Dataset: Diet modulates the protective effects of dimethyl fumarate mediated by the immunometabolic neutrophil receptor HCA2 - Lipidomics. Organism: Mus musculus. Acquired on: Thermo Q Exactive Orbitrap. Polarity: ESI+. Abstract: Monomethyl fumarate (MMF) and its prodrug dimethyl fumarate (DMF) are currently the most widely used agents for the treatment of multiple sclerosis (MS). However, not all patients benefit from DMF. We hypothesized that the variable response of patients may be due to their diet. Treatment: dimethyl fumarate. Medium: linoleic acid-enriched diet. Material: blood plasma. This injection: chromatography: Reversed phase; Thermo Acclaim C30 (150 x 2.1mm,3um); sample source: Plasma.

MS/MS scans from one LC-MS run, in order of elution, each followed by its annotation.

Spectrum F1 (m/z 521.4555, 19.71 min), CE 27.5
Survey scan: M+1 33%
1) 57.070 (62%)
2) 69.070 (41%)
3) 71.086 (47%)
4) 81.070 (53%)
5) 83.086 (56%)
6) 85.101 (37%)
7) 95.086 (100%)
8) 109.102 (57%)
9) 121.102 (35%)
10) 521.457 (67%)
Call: Ion C33H61O4+, likely [M+H-H2O]+ of C33H62O5; structure open. Confidence 0.97.
Peaks:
- 521.457: C33H61O4+ (precursor)
- 121.102: C9H13+
- 109.102: C8H13+
- 95.086: C7H11+
- 85.101: C6H13+
- 83.086: C6H11+
- 81.070: C6H9+
- 71.086: C5H11+
- 69.070: C5H9+
- 57.070: C4H9+

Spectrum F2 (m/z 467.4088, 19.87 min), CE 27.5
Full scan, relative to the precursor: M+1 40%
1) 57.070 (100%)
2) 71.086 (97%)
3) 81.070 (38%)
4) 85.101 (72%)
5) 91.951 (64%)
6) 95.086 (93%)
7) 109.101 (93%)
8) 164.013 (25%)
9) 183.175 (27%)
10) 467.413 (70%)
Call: Best ion formula, uncertain: C29H55O4+.
Peaks:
- 467.413: C29H55O4+ (precursor)
- 183.175: C12H23O+
- 109.101: C8H13+
- 95.086: C7H11+
- 85.101: C6H13+
- 81.070: C6H9+
- 71.086: C5H11+
- 57.070: C4H9+

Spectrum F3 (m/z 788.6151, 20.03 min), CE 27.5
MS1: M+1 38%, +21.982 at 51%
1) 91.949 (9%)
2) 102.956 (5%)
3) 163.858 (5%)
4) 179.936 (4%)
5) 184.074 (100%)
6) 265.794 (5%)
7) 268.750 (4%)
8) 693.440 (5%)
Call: Lipid: PC 36:1 (C44H86NO8P, [M+H]+). Sum composition; the individual chains are not resolved.
Peaks:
- 184.074: C5H15NO4P+

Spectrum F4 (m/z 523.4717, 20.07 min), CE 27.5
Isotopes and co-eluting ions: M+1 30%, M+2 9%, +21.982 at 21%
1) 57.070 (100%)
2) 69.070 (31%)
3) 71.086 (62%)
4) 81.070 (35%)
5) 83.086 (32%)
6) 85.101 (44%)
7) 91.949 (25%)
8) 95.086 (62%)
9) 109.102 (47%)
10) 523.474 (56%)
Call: Ion C33H63O4+, likely [M+H-H2O]+ of C33H64O5; structure open. Likely class: Glycerolipids. Confidence 0.93.
Peaks:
- 523.474: C33H63O4+ (precursor)
- 109.102: C8H13+
- 95.086: C7H11+
- 85.101: C6H13+
- 83.086: C6H11+
- 81.070: C6H9+
- 71.086: C5H11+
- 69.070: C5H9+
- 57.070: C4H9+

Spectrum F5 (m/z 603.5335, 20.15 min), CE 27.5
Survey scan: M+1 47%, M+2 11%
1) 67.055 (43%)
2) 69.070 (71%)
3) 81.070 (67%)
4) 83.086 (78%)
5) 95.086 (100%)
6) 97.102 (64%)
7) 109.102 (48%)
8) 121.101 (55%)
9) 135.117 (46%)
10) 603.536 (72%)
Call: Ion C39H71O4+, likely [M+H-H2O]+ of C39H72O5; structure open. Likely class: Glycerolipids. Confidence 0.95.
Peaks:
- 603.536: C39H71O4+ (precursor)
- 135.117: C10H15+
- 121.101: C9H13+
- 109.102: C8H13+
- 97.102: C7H13+
- 95.086: C7H11+
- 83.086: C6H11+
- 81.070: C6H9+
- 69.070: C5H9+
- 67.055: C5H7+

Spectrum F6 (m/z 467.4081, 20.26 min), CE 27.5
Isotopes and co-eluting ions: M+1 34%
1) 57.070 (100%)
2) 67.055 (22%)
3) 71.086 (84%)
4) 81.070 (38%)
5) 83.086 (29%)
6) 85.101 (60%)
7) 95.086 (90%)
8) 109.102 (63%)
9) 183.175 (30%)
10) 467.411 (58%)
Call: Best ion formula, uncertain: C29H55O4+.
Peaks:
- 467.411: C29H55O4+ (precursor)
- 183.175: C12H23O+
- 109.102: C8H13+
- 95.086: C7H11+
- 85.101: C6H13+
- 83.086: C6H11+
- 81.070: C6H9+
- 71.086: C5H11+
- 67.055: C5H7+
- 57.070: C4H9+

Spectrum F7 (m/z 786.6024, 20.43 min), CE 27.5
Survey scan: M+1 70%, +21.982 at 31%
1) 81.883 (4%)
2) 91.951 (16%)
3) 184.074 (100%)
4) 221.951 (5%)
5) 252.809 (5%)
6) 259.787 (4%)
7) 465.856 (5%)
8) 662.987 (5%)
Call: Lipid: PC 36:2 (C44H84NO8P, [M+H]+). Sum composition; the individual chains are not resolved.
Peaks:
- 184.074: C5H15NO4P+

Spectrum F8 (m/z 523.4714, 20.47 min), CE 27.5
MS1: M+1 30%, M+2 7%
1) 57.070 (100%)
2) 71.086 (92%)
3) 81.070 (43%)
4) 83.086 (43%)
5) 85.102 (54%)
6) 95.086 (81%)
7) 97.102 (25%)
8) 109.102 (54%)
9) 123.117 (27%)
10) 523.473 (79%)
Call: Ion C33H63O4+, likely [M+H-H2O]+ of C33H64O5; structure open. Confidence 0.94.
Peaks:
- 523.473: C33H63O4+ (precursor)
- 123.117: C9H15+
- 109.102: C8H13+
- 97.102: C7H13+
- 95.086: C7H11+
- 85.102: C6H13+
- 83.086: C6H11+
- 81.070: C6H9+
- 71.086: C5H11+
- 57.070: C4H9+

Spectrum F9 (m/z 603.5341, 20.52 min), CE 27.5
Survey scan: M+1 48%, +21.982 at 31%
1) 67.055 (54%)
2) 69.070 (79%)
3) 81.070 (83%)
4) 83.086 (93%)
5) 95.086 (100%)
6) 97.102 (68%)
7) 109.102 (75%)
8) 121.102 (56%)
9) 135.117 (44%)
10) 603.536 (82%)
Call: Ion C39H71O4+, likely [M+H-H2O]+ of C39H72O5; structure open. Confidence 0.95.
Peaks:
- 603.536: C39H71O4+ (precursor)
- 135.117: C10H15+
- 121.102: C9H13+
- 109.102: C8H13+
- 97.102: C7H13+
- 95.086: C7H11+
- 83.086: C6H11+
- 81.070: C6H9+
- 69.070: C5H9+
- 67.055: C5H7+

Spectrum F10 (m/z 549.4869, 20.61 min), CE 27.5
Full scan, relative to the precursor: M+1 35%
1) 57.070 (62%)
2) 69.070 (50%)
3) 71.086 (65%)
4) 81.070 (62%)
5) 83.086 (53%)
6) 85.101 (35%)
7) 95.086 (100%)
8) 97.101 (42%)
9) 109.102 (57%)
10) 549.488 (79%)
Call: Ion C35H65O4+, likely [M+H-H2O]+ of C35H66O5; structure open. Confidence 0.96.
Peaks:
- 549.488: C35H65O4+ (precursor)
- 109.102: C8H13+
- 97.101: C7H13+
- 95.086: C7H11+
- 85.101: C6H13+
- 83.086: C6H11+
- 81.070: C6H9+
- 71.086: C5H11+
- 69.070: C5H9+
- 57.070: C4H9+

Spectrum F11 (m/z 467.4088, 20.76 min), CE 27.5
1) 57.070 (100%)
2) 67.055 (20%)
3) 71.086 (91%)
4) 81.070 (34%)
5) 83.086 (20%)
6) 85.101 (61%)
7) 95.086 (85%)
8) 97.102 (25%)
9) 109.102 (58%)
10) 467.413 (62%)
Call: Best ion formula, uncertain: C29H55O4+.
Peaks:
- 467.413: C29H55O4+ (precursor)
- 109.102: C8H13+
- 97.102: C7H13+
- 95.086: C7H11+
- 85.101: C6H13+
- 83.086: C6H11+
- 81.070: C6H9+
- 71.086: C5H11+
- 67.055: C5H7+
- 57.070: C4H9+

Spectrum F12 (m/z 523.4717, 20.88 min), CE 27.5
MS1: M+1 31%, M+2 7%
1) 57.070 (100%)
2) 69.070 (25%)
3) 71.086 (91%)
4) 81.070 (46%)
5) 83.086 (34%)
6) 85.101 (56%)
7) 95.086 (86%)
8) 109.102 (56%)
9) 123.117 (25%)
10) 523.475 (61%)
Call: Ion C33H63O4+, likely [M+H-H2O]+ of C33H64O5; structure open. Confidence 0.94.
Peaks:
- 523.475: C33H63O4+ (precursor)
- 123.117: C9H15+
- 109.102: C8H13+
- 95.086: C7H11+
- 85.101: C6H13+
- 83.086: C6H11+
- 81.070: C6H9+
- 71.086: C5H11+
- 69.070: C5H9+
- 57.070: C4H9+

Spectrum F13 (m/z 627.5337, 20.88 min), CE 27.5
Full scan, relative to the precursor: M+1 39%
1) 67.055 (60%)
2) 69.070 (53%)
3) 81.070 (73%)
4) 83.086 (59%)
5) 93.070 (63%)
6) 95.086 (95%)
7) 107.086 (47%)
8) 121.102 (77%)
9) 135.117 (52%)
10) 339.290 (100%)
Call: Ion C41H71O4+, likely [M+H-H2O]+ of C41H72O5; structure open. Confidence 0.97.
Peaks:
- 339.290: C21H39O3+
- 135.117: C10H15+
- 121.102: C9H13+
- 107.086: C8H11+
- 95.086: C7H11+
- 93.070: C7H9+
- 83.086: C6H11+
- 81.070: C6H9+
- 69.070: C5H9+
- 67.055: C5H7+

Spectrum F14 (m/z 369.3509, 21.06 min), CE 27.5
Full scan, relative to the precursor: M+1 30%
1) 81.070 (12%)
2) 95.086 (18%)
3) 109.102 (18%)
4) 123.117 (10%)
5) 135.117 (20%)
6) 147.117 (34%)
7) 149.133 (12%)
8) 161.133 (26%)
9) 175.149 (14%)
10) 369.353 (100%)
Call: Ion formula C27H45+; adduct and structure open. Confidence 1.00.
Peaks:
- 369.353: C27H45+ (precursor)
- 175.149: C13H19+
- 161.133: C12H17+
- 149.133: C11H17+
- 147.117: C11H15+
- 135.117: C10H15+
- 123.117: C9H15+
- 109.102: C8H13+
- 95.086: C7H11+
- 81.070: C6H9+

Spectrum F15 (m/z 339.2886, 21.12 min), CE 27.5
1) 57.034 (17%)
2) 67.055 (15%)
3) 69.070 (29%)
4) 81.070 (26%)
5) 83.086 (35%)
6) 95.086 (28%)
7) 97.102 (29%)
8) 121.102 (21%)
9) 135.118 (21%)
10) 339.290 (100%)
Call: Ion formula C21H39O3+; adduct and structure open. Confidence 1.00.
Peaks:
- 339.290: C21H39O3+ (precursor)
- 135.118: C10H15+
- 121.102: C9H13+
- 97.102: C7H13+
- 95.086: C7H11+
- 83.086: C6H11+
- 81.070: C6H9+
- 69.070: C5H9+
- 67.055: C5H7+
- 57.034: C3H5O+

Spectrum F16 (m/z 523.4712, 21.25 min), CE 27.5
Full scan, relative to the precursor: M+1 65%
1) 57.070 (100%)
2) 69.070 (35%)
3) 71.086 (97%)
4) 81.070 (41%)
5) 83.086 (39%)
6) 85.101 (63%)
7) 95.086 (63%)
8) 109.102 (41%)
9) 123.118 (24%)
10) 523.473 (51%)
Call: Ion C33H63O4+, likely [M+H-H2O]+ of C33H64O5; structure open. Likely class: Glycerolipids. Confidence 0.94.
Peaks:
- 523.473: C33H63O4+ (precursor)
- 123.118: C9H15+
- 109.102: C8H13+
- 95.086: C7H11+
- 85.101: C6H13+
- 83.086: C6H11+
- 81.070: C6H9+
- 71.086: C5H11+
- 69.070: C5H9+
- 57.070: C4H9+

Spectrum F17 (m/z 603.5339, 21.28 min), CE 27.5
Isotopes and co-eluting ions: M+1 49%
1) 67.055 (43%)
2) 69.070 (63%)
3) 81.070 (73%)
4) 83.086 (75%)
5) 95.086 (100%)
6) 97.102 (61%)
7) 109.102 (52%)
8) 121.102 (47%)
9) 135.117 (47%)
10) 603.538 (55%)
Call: Ion C39H71O4+, likely [M+H-H2O]+ of C39H72O5; structure open. Confidence 0.94.
Peaks:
- 603.538: C39H71O4+ (precursor)
- 135.117: C10H15+
- 121.102: C9H13+
- 109.102: C8H13+
- 97.102: C7H13+
- 95.086: C7H11+
- 83.086: C6H11+
- 81.070: C6H9+
- 69.070: C5H9+
- 67.055: C5H7+

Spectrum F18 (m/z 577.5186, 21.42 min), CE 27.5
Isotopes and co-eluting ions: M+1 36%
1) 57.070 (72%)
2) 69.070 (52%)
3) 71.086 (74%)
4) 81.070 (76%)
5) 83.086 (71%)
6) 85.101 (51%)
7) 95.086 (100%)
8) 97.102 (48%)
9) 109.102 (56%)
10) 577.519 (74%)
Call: Ion formula C37H69O4+; adduct and structure open. Confidence 1.00.
Peaks:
- 577.519: C37H69O4+ (precursor)
- 109.102: C8H13+
- 97.102: C7H13+
- 95.086: C7H11+
- 85.101: C6H13+
- 83.086: C6H11+
- 81.070: C6H9+
- 71.086: C5H11+
- 69.070: C5H9+
- 57.070: C4H9+

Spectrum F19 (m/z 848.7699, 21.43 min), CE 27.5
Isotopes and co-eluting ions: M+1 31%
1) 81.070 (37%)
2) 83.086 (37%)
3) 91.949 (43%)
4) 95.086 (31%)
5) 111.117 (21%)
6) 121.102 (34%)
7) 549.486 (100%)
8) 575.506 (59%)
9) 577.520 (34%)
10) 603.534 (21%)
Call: triacylglycerol; TG 50:2; C53H98O6; [M+NH4]+.
Peaks:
- 603.534: C39H71O4+
- 577.520: C37H69O4+
- 575.506: C37H67O4+
- 549.486: C35H65O4+
- 121.102: C9H13+
- 111.117: C8H15+
- 95.086: C7H11+
- 83.086: C6H11+
- 81.070: C6H9+

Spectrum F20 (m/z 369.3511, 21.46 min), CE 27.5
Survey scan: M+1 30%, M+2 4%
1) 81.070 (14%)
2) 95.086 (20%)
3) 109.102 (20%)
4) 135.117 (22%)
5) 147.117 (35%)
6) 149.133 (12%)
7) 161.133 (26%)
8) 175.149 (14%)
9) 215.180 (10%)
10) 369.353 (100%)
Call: Ion formula C27H45+; adduct and structure open. Confidence 1.00.
Peaks:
- 369.353: C27H45+ (precursor)
- 215.180: C16H23+
- 175.149: C13H19+
- 161.133: C12H17+
- 149.133: C11H17+
- 147.117: C11H15+
- 135.117: C10H15+
- 109.102: C8H13+
- 95.086: C7H11+
- 81.070: C6H9+

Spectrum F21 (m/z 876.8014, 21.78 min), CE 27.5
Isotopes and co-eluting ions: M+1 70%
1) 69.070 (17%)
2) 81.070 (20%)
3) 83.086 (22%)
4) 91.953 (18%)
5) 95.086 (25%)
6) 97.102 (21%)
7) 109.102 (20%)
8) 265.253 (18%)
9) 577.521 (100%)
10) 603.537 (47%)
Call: Lipid: TG 52:2 (C55H102O6, [M+NH4]+). Sum composition; the individual chains are not resolved.
Peaks:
- 603.537: C39H71O4+
- 577.521: C37H69O4+
- 265.253: C18H33O+
- 109.102: C8H13+
- 97.102: C7H13+
- 95.086: C7H11+
- 83.086: C6H11+
- 81.070: C6H9+
- 69.070: C5H9+

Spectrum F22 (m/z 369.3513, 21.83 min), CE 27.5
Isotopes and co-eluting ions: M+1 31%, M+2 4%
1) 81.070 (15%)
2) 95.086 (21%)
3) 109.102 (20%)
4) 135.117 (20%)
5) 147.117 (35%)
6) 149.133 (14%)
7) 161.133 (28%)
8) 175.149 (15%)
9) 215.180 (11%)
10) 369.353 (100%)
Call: Ion formula C27H45+; adduct and structure open. Confidence 1.00.
Peaks:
- 369.353: C27H45+ (precursor)
- 215.180: C16H23+
- 175.149: C13H19+
- 161.133: C12H17+
- 149.133: C11H17+
- 147.117: C11H15+
- 135.117: C10H15+
- 109.102: C8H13+
- 95.086: C7H11+
- 81.070: C6H9+

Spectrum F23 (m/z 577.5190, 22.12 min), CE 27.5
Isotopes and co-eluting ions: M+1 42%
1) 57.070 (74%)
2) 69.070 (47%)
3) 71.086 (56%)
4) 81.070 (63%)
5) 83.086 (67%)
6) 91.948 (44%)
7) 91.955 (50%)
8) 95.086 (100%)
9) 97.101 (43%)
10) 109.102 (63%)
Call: Ion formula C37H69O4+; adduct and structure open. Likely class: Glycerolipids. Confidence 1.00.
Peaks:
- 109.102: C8H13+
- 97.101: C7H13+
- 95.086: C7H11+
- 83.086: C6H11+
- 81.070: C6H9+
- 71.086: C5H11+
- 69.070: C5H9+
- 57.070: C4H9+

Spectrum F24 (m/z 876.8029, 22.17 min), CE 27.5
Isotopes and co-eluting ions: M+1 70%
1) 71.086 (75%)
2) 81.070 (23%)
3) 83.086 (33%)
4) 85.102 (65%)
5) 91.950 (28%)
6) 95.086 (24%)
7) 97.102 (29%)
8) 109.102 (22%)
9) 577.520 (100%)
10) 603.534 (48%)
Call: Level 3: TG 52:2 | C55H102O6 | [M+NH4]+. Only the total of carbons and double bonds is known.
Peaks:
- 603.534: C39H71O4+
- 577.520: C37H69O4+
- 109.102: C8H13+
- 97.102: C7H13+
- 95.086: C7H11+
- 85.102: C6H13+
- 83.086: C6H11+
- 81.070: C6H9+
- 71.086: C5H11+

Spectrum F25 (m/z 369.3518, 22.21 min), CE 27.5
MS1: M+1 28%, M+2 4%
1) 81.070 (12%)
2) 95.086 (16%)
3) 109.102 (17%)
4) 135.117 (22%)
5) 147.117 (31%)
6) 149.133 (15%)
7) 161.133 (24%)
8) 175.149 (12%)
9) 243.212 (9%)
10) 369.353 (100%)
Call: Ion formula C27H45+; adduct and structure open. Confidence 1.00.
Peaks:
- 369.353: C27H45+ (precursor)
- 243.212: C18H27+
- 175.149: C13H19+
- 161.133: C12H17+
- 149.133: C11H17+
- 147.117: C11H15+
- 135.117: C10H15+
- 109.102: C8H13+
- 95.086: C7H11+
- 81.070: C6H9+

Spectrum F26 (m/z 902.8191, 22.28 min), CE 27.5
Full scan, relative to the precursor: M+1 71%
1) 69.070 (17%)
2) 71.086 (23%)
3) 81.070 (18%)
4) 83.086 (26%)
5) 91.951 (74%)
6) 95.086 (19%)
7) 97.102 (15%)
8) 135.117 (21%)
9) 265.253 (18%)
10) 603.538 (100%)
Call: [M+NH4]+ of TG 54:3, C57H104O6 (rule-based lipid annotation). Only the total of carbons and double bonds is known.
Peaks:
- 603.538: C39H71O4+
- 265.253: C18H33O+
- 135.117: C10H15+
- 97.102: C7H13+
- 95.086: C7H11+
- 83.086: C6H11+
- 81.070: C6H9+
- 71.086: C5H11+
- 69.070: C5H9+

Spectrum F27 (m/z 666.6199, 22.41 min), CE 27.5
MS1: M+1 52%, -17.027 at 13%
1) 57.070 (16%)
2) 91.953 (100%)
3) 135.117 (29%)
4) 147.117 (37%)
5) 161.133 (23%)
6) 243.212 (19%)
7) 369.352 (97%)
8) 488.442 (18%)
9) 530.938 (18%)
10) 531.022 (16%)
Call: CE 18:2, C45H76O2, [M+NH4]+; cholesteryl ester by its class-specific fragments. Double-bond position and branching are not determined.
Peaks:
- 369.352: C27H45+
- 243.212: C18H27+
- 161.133: C12H17+
- 147.117: C11H15+
- 135.117: C10H15+
- 57.070: C4H9+

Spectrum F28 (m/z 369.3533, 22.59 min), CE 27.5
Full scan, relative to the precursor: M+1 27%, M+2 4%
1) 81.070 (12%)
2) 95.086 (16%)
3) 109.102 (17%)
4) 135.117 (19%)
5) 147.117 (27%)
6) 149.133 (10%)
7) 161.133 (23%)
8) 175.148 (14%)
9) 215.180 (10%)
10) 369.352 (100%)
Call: Ion formula C27H45+; adduct and structure open. Likely class: Steroids and steroid derivatives. Confidence 1.00.
Peaks:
- 369.352: C27H45+ (precursor)
- 215.180: C16H23+
- 175.148: C13H19+
- 161.133: C12H17+
- 149.133: C11H17+
- 147.117: C11H15+
- 135.117: C10H15+
- 109.102: C8H13+
- 95.086: C7H11+
- 81.070: C6H9+

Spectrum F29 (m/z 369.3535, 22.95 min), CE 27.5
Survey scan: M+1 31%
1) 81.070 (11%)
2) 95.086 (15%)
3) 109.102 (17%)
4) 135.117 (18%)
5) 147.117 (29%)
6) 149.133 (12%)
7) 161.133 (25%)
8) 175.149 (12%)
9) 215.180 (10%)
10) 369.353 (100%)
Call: Ion formula C27H45+; adduct and structure open. Confidence 1.00.
Peaks:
- 369.353: C27H45+ (precursor)
- 215.180: C16H23+
- 175.149: C13H19+
- 161.133: C12H17+
- 149.133: C11H17+
- 147.117: C11H15+
- 135.117: C10H15+
- 109.102: C8H13+
- 95.086: C7H11+
- 81.070: C6H9+

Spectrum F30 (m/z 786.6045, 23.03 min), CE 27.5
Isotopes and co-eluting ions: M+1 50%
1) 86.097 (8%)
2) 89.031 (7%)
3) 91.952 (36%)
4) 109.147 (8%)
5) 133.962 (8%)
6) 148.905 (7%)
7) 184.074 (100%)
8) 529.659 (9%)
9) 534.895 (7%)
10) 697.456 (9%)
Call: Level 3: PC 36:2 | C44H84NO8P | [M+H]+.
Peaks:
- 184.074: C5H15NO4P+
- 86.097: C5H12N+

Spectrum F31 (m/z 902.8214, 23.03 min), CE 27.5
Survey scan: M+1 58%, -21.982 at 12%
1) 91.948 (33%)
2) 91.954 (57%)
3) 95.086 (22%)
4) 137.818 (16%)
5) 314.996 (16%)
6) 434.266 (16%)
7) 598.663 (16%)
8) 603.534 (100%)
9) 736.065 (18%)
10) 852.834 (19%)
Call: Lipid: TG 54:3 (C57H104O6, [M+NH4]+). Only the total of carbons and double bonds is known.
Peaks:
- 603.534: C39H71O4+
- 95.086: C7H11+

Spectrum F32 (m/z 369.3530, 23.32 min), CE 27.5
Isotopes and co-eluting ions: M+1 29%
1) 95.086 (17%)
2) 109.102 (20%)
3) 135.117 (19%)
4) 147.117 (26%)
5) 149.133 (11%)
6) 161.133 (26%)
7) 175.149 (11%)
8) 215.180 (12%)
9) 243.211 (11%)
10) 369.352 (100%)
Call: Ion formula C27H45+; adduct and structure open. Likely class: Steroids and steroid derivatives. Confidence 1.00.
Peaks:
- 369.352: C27H45+ (precursor)
- 243.211: C18H27+
- 215.180: C16H23+
- 175.149: C13H19+
- 161.133: C12H17+
- 149.133: C11H17+
- 147.117: C11H15+
- 135.117: C10H15+
- 109.102: C8H13+
- 95.086: C7H11+

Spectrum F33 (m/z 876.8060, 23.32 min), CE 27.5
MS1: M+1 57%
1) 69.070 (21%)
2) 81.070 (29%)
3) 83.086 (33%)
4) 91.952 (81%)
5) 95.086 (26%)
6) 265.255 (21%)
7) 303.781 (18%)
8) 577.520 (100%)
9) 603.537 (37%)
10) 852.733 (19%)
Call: Level 3: TG 52:2 | C55H102O6 | [M+NH4]+.
Peaks:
- 603.537: C39H71O4+
- 577.520: C37H69O4+
- 265.255: C18H33O+
- 95.086: C7H11+
- 83.086: C6H11+
- 81.070: C6H9+
- 69.070: C5H9+

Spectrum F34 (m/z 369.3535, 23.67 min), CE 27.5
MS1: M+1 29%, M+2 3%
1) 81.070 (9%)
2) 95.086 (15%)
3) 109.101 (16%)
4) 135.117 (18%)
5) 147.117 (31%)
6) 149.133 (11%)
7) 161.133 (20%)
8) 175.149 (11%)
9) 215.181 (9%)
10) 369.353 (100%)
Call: Ion formula C27H45+; adduct and structure open. Confidence 1.00.
Peaks:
- 369.353: C27H45+ (precursor)
- 215.181: C16H23+
- 175.149: C13H19+
- 161.133: C12H17+
- 149.133: C11H17+
- 147.117: C11H15+
- 135.117: C10H15+
- 109.101: C8H13+
- 95.086: C7H11+
- 81.070: C6H9+

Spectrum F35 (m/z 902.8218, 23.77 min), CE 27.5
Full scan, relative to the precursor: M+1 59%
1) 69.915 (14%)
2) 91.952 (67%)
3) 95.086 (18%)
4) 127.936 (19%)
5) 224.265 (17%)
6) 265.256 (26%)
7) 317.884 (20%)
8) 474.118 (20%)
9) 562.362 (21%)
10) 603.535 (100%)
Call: Lipid: TG 54:3 (C57H104O6, [M+NH4]+).
Peaks:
- 603.535: C39H71O4+
- 265.256: C18H33O+
- 95.086: C7H11+

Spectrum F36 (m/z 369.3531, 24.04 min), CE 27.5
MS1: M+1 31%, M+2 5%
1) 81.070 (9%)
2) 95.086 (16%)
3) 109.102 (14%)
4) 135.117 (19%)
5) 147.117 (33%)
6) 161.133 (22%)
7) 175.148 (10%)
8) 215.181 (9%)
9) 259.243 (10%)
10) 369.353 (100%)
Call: Ion formula C27H45+; adduct and structure open. Likely class: Steroids and steroid derivatives. Confidence 1.00.
Peaks:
- 369.353: C27H45+ (precursor)
- 259.243: C19H31+
- 215.181: C16H23+
- 175.148: C13H19+
- 161.133: C12H17+
- 147.117: C11H15+
- 135.117: C10H15+
- 109.102: C8H13+
- 95.086: C7H11+
- 81.070: C6H9+

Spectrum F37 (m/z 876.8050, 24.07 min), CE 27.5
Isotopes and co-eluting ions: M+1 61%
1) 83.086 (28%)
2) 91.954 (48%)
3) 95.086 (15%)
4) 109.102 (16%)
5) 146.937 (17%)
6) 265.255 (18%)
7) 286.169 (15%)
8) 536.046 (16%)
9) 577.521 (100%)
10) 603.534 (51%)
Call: [M+NH4]+ of TG 52:2, C55H102O6 (rule-based lipid annotation). Only the total of carbons and double bonds is known.
Peaks:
- 603.534: C39H71O4+
- 577.521: C37H69O4+
- 265.255: C18H33O+
- 109.102: C8H13+
- 95.086: C7H11+
- 83.086: C6H11+

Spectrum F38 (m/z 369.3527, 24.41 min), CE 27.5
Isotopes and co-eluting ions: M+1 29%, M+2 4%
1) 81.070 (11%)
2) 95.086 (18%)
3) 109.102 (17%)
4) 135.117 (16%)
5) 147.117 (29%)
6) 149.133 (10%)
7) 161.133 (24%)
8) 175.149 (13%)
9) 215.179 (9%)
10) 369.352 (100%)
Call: Ion formula C27H45+; adduct and structure open. Likely class: Steroids and steroid derivatives. Confidence 1.00.
Peaks:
- 369.352: C27H45+ (precursor)
- 215.179: C16H23+
- 175.149: C13H19+
- 161.133: C12H17+
- 149.133: C11H17+
- 147.117: C11H15+
- 135.117: C10H15+
- 109.102: C8H13+
- 95.086: C7H11+
- 81.070: C6H9+
